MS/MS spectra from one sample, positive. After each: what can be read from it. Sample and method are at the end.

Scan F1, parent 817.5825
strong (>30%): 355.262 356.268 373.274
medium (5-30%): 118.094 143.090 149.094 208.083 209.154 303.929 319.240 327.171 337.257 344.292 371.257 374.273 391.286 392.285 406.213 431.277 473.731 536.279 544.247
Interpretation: Main product ions: 373.274 C24H37O3+, 355.262 C24H35O2+, 337.257 C17H37O6+. The ion is C48H81O10+. RT = 5.2 min

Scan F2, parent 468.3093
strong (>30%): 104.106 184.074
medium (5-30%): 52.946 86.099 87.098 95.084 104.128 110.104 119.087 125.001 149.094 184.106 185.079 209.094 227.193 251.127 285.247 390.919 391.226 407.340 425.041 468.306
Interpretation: Main product ions: 391.226 C19H36O6P+, 251.127 C14H19O4+, 209.094 C8H18O4P+, 184.074 C5H15NO4P+, 104.106 C5H14NO+. [M+H]+ of LPC 14:0, C22H46NO7P (rule-based lipid annotation). The spectrum gives chain length, not branching or attachment site. RT = 6.2 min

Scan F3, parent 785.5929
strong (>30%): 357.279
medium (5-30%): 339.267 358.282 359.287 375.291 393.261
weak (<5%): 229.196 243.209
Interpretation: Peaks explained: 393.261 C23H37O5+, 375.291 C24H39O3+, 357.279 C24H37O2+, 339.267 C24H35O+, 243.209 C18H27+, 229.196 C17H25+. The ion is C48H81O8+. RT = 6.4 min.
Possible structures for C24H40O4 [2M+H]+ (probability): Deoxycholic acid, CC(CCC(=O)O)C1CCC2C3CCC4CC(O)CCC4(C)C3CC(O)C12C (30%) | ChenoDeoxyCholic acid, CC(CCC(=O)O)C1CCC2C3C(O)CC4CC(O)CCC4(C)C3CCC12C (13%) | Hyodeoxycholic acid, CC(CCC(=O)O)C1CCC2C3CC(O)C4CC(O)CCC4(C)C3CCC12C (5%) | CC(CCC(=O)O)C1CCC2C3CCC4CC(O)CCC4(C)C3C(O)CC12C (4%) | 1beta,3alpha-Dihydroxy-5beta-cholan-24-oic Acid, CC(CCC(=O)O)C1CCC2C3CCC4CC(O)CC(O)C4(C)C3CCC12C (3%) | none of these (45%)

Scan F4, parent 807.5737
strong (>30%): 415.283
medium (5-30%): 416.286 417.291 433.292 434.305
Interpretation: The ion is C48H80NaO8+. Likely class: Steroids and steroid derivatives. RT = 6.4 min

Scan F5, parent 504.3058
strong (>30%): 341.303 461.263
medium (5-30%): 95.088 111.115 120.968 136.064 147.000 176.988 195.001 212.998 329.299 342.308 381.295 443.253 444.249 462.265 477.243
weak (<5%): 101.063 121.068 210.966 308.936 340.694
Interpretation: Main product ions: 461.263 C21H43NaO7P+, 443.253 C21H41NaO6P+, 341.303 C21H41O3+. [M+Na]+ of C23H48NO7P. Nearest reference: LPE 18:0; the fit is partial. RT = 7.4 min

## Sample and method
Organism: Mus musculus
MS platform: maXis
Sample metadata: sex: female; method: extraction ethanol-water (9:1); C18 positive ESI; health: healthy; genotype: specific pathogen free; extract: ethanol-water (9:1)
Title: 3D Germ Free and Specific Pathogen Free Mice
